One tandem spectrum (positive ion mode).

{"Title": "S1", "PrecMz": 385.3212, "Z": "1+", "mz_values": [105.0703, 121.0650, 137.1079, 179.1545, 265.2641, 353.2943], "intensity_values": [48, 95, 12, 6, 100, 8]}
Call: No annotation. RT 271 s.

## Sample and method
Sample origin: Staphylococcus
Mass spectrometer: Q Exactive HF
Preparation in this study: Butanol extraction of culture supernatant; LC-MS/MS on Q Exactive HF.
Medium: BHI
Study: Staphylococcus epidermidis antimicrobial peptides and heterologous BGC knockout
